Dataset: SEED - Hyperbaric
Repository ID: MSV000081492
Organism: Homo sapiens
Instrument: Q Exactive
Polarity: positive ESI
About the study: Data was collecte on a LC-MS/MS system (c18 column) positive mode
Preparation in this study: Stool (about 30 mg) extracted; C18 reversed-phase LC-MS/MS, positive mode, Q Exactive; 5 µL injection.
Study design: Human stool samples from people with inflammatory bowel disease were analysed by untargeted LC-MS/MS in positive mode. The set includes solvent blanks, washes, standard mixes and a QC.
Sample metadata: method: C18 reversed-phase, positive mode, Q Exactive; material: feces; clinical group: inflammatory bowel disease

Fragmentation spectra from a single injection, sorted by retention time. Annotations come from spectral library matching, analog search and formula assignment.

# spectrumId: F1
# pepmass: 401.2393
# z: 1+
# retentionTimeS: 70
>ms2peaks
mass=70.0654, height=565 C4H8N+
mass=74.0603, height=28
mass=74.0977, height=25
mass=86.0965, height=122 C5H12N+
mass=110.0712, height=53 C5H8N3+
mass=187.1078, height=999 C8H15N2O3+
mass=187.1440, height=246 C9H19N2O2+
mass=188.1124, height=28
mass=215.1388, height=45 C10H19N2O3+
mass=229.1564, height=38
mass=346.2315, height=24
-> Ion C18H33N4O6+, likely [M+H]+ of C18H32N4O6; structure open.
Possible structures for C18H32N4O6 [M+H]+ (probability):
CCC(C)C(NC(=O)C(N)C(C)O)C(=O)N1CCCC1C(=O)NC(C)C(=O)O (in silico) (0.08)
CC(C)CC(NC(=O)C(N)C(C)O)C(=O)N1CCCC1C(=O)NC(C)C(=O)O (in silico) (0.06)
something else (0.86)

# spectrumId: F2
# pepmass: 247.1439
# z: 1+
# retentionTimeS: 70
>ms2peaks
mass=60.0812, height=501 C3H10N+ protonated trimethylamine
mass=118.0650, height=34 C8H8N+ (*c1c[nH]c2ccccc12)
mass=144.0810, height=82 C10H10N+
mass=146.0600, height=452 C9H8NO+
mass=170.0604, height=22 C11H8NO+
mass=188.0706, height=999 C11H10NO2+
mass=189.0744, height=52
mass=247.1443, height=39 precursor
-> Putatively Hypaphorine (C14H18N2O2, [M+H]+): C[N+](C)(C)C(Cc1c[nH]c2ccccc12)C(=O)[O-]

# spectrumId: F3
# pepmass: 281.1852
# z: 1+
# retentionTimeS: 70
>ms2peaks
mass=56.0499, height=36
mass=69.0448, height=36
mass=70.0654, height=73 C4H8N+
mass=72.0811, height=207 C4H10N+
mass=74.0603, height=53 C3H8NO+
mass=84.0809, height=171 C5H10N+
mass=86.0965, height=999 C5H12N+
mass=100.0758, height=244 C5H10NO+
mass=103.1230, height=71 C5H15N2+
mass=110.0709, height=39
mass=120.0809, height=62 C8H10N+
mass=121.0647, height=166 C8H9O+
mass=129.1017, height=66 C6H13N2O+
mass=136.0756, height=65 C8H10NO+
mass=137.0598, height=348 C8H9O2+
mass=149.9058, height=34
mass=177.0552, height=63
mass=194.1620, height=32
mass=202.9191, height=35
mass=208.9762, height=37
mass=235.1438, height=41 C13H19N2O2+
mass=240.0178, height=57
mass=241.8756, height=36
mass=258.0285, height=67
mass=264.1595, height=136 C15H22NO3+
mass=281.1861, height=708 precursor
-> Ion C15H25N2O3+, likely [M+H]+ of C15H24N2O3; structure open.
Possible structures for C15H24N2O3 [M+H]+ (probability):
COc1cc(CCC(=O)NCCCCCN)ccc1O (in silico) (0.19)
something else (0.81)

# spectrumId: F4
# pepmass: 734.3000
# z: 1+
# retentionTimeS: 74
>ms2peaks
mass=63.0483, height=47
mass=70.0655, height=268 C4H8N+
mass=78.1051, height=41
mass=84.0811, height=273 C5H10N+
mass=88.8948, height=60
mass=100.0758, height=45 C5H10NO+
mass=105.9169, height=40
mass=129.1022, height=999 C6H13N2O+
mass=185.0923, height=47 C8H13N2O3+
mass=209.0927, height=70 C10H13N2O3+
mass=213.0865, height=60 C9H13N2O4+
mass=226.1196, height=291 C10H16N3O3+
mass=244.1288, height=82 C10H18N3O4+
mass=305.8842, height=49
mass=318.8582, height=53
mass=497.8102, height=51
-> Ion C29H48N7O13S+, likely [M+H]+ of C29H47N7O13S; structure open.
Possible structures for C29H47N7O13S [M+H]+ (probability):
CSCCC(NC(=O)C(CC(=O)O)NC(=O)C1CCCN1C(=O)C(CCC(=O)O)NC(=O)C(CCCCN)NC(=O)C(N)CC(=O)O)C(=O)O (in silico) (0.10)
CSCCC(NC(=O)C(CC(=O)O)NC(=O)C1CCCN1C(=O)C(CCC(=O)O)NC(=O)C(CC(=O)O)NC(=O)C(N)CCCCN)C(=O)O (in silico) (0.04)
something else (0.86)

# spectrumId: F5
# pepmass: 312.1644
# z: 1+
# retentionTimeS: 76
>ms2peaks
mass=61.0289, height=21
mass=69.0339, height=35
mass=69.0702, height=79 C5H9+
mass=70.0655, height=193
mass=72.0811, height=35
mass=73.0287, height=21
mass=84.0809, height=46
mass=85.0285, height=999 C4H5O2+
mass=86.0966, height=73
mass=87.0805, height=239 C5H11O+
mass=91.0387, height=42 C3H7O3+
mass=97.0284, height=251 C5H5O2+
mass=99.0442, height=42 C5H7O2+
mass=109.0285, height=113 C6H5O2+
mass=110.0713, height=32
mass=116.0708, height=32
mass=127.0390, height=300 C6H7O3+
mass=131.0819, height=20
mass=133.0860, height=24
mass=145.0495, height=574 C6H9O4+
mass=156.0769, height=40
mass=163.0601, height=87 C6H11O5+
mass=170.0811, height=81 C8H12NO3+
mass=198.0762, height=45 C9H12NO4+
mass=266.9093, height=25
mass=288.9253, height=21
-> Ion C12H26NO8+, likely [M+NH4]+ of C12H22O8; structure open.

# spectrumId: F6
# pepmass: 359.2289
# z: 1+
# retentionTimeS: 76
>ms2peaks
mass=60.9374, height=28
mass=70.0656, height=188 C4H8N+
mass=72.0810, height=768 C4H10N+
mass=80.0283, height=31
mass=82.8824, height=29
mass=84.0449, height=33
mass=84.0809, height=142 C5H10N+
mass=85.0286, height=41 C4H5O2+
mass=85.8886, height=29
mass=86.0965, height=999 C5H12N+
mass=87.1002, height=30
mass=102.0612, height=30
mass=129.1022, height=159 C6H13N2O+
mass=132.1013, height=34
mass=143.1181, height=156 C7H15N2O+
mass=147.0768, height=72 C5H11N2O3+
mass=171.1130, height=197 C8H15N2O2+
mass=185.1648, height=812 C10H21N2O+
mass=189.1232, height=129 C8H17N2O3+
mass=209.0926, height=42
mass=213.1600, height=337 C11H21N2O2+
mass=260.1595, height=57
mass=270.8389, height=35
mass=327.6716, height=31
mass=341.0771, height=53
mass=347.9452, height=37
-> Ion C16H31N4O5+, likely [M+H]+ of C16H30N4O5; structure open.

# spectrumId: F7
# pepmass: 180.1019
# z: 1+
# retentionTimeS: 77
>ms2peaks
mass=72.0810, height=93 C4H10N+
mass=73.0287, height=20
mass=84.0809, height=117 C5H10N+
mass=84.9597, height=23
mass=86.0962, height=44
mass=105.0334, height=82 C7H5O+
mass=111.9684, height=168
mass=120.0807, height=999 C8H10N+ phenylalanine immonium
mass=121.0648, height=70 C8H9O+
mass=121.0837, height=22
mass=129.1022, height=21
mass=129.9791, height=84
mass=134.0966, height=21
mass=139.9631, height=50
mass=139.9818, height=45
mass=156.9753, height=26
mass=157.9740, height=44
mass=157.9932, height=75
mass=162.1276, height=73
mass=174.9850, height=42
mass=180.1014, height=105 precursor
-> [M+H]+ of C10H13NO2: Methyl l-phenylalaninate, COC(=O)C(N)Cc1ccccc1. Likely class: Carboxylic acids and derivatives.
Possible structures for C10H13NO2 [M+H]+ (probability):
Methyl l-phenylalaninate, COC(=O)C(N)Cc1ccccc1 (0.95)
something else (0.05)

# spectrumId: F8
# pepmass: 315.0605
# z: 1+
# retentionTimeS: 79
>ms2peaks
mass=70.0655, height=51
mass=85.0287, height=46 C4H5O2+
mass=86.0966, height=46
mass=149.0596, height=106
mass=199.0864, height=27
mass=207.0135, height=22
mass=215.0822, height=21
mass=227.0224, height=20
mass=227.0602, height=44
mass=279.0397, height=249
mass=297.0500, height=999 C15H9N2O5+
mass=298.0538, height=94
mass=315.0611, height=264 precursor
-> Ion C15H11N2O6+, likely [M+H]+ of C15H10N2O6; structure open.

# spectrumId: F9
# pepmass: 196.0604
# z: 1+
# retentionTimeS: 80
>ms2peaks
mass=89.0597, height=91
mass=108.0443, height=72 C6H6NO+
mass=110.0599, height=32 C6H8NO+
mass=133.0857, height=22
mass=136.0392, height=606 C7H6NO2+
mass=152.0704, height=61 C8H10NO2+
mass=154.0499, height=70 C7H8NO3+
mass=172.9526, height=27
mass=178.0498, height=999 C9H8NO3+
mass=179.0536, height=43
mass=196.0603, height=715 precursor
-> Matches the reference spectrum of N-Acetyl Mesalazine. Formula C9H9NO4, ion [M+H]+, structure CC(=O)Nc1ccc(O)c(C(=O)O)c1.

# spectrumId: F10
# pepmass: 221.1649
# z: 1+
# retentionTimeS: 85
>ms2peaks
mass=69.0702, height=33
mass=86.0965, height=999 C5H12N+
mass=87.0999, height=22
mass=91.0542, height=192 C7H7+
mass=103.1230, height=79 C5H15N2+
mass=120.0807, height=141 C8H10N+
mass=136.0392, height=31
mass=136.0757, height=25
mass=148.0754, height=35
mass=178.0499, height=54
mass=196.0604, height=59
mass=204.1383, height=438 C13H18NO+
mass=205.1418, height=29
mass=221.1650, height=830 precursor
-> Ion C13H21N2O+, likely [M+H]+ of C13H20N2O; structure open.
Possible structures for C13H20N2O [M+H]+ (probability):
N-(5-aminopentyl)-2-phenylacetamide, NCCCCCNC(=O)Cc1ccccc1 (in silico) (0.23)
something else (0.77)

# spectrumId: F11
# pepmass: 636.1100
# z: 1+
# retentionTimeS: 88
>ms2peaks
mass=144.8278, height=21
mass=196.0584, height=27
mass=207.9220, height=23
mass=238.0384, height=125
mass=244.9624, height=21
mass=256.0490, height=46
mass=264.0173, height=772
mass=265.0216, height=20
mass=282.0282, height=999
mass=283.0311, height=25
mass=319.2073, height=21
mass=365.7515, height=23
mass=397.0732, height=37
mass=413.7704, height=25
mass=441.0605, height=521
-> No annotation.

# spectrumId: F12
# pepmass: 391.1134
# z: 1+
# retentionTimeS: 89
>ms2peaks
mass=136.0393, height=97 C7H6NO2+
mass=149.0234, height=138 C8H5O3+
mass=152.0706, height=27
mass=178.0499, height=507 C9H8NO3+
mass=179.0534, height=30
mass=196.0604, height=999 C9H10NO4+
mass=197.0638, height=57
-> Ion formula C18H19N2O8+; adduct and structure open. Likely class: Benzene and substituted derivatives.

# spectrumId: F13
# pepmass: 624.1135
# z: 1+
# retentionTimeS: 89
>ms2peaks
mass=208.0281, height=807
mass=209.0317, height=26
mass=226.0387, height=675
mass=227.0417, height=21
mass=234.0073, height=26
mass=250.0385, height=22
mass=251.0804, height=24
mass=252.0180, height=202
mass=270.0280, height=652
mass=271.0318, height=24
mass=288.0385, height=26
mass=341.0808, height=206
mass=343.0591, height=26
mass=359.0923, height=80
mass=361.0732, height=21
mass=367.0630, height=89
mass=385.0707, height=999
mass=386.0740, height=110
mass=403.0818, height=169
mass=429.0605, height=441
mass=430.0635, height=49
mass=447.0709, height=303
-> Unknown.

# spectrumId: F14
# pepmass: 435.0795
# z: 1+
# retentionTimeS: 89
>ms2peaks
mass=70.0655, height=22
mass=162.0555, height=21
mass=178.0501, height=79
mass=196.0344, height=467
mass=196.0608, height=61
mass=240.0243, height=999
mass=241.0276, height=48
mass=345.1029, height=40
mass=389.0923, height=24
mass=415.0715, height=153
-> Unassigned.

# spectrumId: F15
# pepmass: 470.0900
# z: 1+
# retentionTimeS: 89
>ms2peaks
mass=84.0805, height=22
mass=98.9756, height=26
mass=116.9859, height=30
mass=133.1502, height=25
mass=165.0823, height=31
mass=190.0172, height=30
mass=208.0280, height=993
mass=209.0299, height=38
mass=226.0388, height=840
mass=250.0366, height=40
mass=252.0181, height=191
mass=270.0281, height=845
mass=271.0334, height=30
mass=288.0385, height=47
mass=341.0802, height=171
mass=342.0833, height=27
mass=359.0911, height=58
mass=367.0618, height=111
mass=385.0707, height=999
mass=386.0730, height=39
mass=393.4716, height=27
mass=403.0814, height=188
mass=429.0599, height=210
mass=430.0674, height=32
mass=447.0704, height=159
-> No annotation.

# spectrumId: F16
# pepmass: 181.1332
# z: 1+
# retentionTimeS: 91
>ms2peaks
mass=69.0702, height=26
mass=80.0496, height=145 C5H6N+
mass=84.0809, height=75 C5H10N+
mass=86.0965, height=253 C5H12N+
mass=108.0444, height=54 C6H6NO+
mass=111.9684, height=54
mass=121.0646, height=38
mass=129.9789, height=22
mass=136.1121, height=999 C9H14N+
mass=137.1157, height=37
mass=139.9822, height=40
mass=153.1387, height=185 C9H17N2+
mass=162.1279, height=47
mass=164.1071, height=36
mass=181.1334, height=238 precursor
-> Ion formula C10H17N2O+; adduct and structure open.

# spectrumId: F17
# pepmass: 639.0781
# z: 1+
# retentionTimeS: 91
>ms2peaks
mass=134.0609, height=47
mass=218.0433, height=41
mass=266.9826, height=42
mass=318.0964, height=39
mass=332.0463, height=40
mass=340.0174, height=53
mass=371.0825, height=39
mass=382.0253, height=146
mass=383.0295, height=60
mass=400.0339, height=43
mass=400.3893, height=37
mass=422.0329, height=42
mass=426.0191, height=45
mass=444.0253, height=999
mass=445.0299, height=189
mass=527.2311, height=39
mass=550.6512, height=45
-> Unassigned.

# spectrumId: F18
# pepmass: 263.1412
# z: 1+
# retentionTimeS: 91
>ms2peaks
mass=56.0499, height=342 C3H6N+
mass=61.0110, height=89 C2H5S+
mass=70.0654, height=58 C4H8N+
mass=74.0603, height=62 C3H8NO+
mass=86.0966, height=64 C5H12N+
mass=104.0528, height=999 C4H10NS+
mass=116.0706, height=294 C5H10NO2+
mass=120.0809, height=234 C8H10N+
mass=132.1019, height=43 C6H14NO2+
mass=188.0696, height=53
mass=208.0280, height=35
mass=215.1389, height=83 C10H19N2O3+
mass=217.1373, height=33
mass=263.1413, height=111 precursor
-> Ion C11H23N2O3S+, likely [M+H]+ of C11H22N2O3S; structure open.
Possible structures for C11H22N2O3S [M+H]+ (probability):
methionylisoleucine, CCC(C)C(NC(=O)C(N)CCSC)C(=O)O (0.30)
Met-Leu, CSCCC(N)C(=O)NC(CC(C)C)C(=O)O (0.17)
something else (0.53)

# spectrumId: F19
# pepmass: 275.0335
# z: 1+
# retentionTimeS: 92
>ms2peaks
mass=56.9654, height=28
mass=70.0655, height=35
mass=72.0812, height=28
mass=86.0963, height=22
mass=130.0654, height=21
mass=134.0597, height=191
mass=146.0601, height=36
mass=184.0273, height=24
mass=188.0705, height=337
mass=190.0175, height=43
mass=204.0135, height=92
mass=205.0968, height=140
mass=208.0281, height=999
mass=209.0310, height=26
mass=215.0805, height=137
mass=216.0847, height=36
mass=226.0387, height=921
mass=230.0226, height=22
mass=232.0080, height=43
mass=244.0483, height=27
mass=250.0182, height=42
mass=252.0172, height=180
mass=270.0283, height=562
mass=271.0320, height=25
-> Not annotated.

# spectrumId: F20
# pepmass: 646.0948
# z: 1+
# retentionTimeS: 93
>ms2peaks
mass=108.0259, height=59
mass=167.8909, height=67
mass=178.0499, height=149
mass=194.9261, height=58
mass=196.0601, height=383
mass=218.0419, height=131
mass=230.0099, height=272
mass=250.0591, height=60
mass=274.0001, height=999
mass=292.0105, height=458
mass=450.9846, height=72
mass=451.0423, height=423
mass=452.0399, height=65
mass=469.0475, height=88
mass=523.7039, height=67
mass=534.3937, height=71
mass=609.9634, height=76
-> Not annotated.

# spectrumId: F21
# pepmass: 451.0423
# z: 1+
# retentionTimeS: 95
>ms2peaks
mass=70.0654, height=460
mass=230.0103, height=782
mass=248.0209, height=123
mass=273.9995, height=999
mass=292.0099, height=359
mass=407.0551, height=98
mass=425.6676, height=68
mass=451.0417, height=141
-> Unassigned.

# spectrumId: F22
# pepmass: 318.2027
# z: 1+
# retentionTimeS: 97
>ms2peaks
mass=60.0449, height=40 C2H6NO+
mass=70.0653, height=27
mass=72.0810, height=94 C4H10N+
mass=86.0964, height=277 C5H12N+
mass=87.0555, height=40
mass=101.9808, height=22
mass=105.0652, height=22
mass=118.0862, height=26
mass=128.1067, height=36
mass=165.2130, height=20
mass=171.1481, height=28
mass=173.1284, height=999 C8H17N2O2+
mass=201.1237, height=130 C9H17N2O3+
-> Ion C14H28N3O5+, likely [M+H]+ of C14H27N3O5; structure open.
Possible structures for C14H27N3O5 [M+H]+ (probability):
Ser-Ile-Val, CCC(C)C(NC(=O)C(N)CO)C(=O)NC(C(=O)O)C(C)C (0.35)
Ser-Leu-Val, CC(C)CC(NC(=O)C(N)CO)C(=O)NC(C(=O)O)C(C)C (0.11)
something else (0.54)
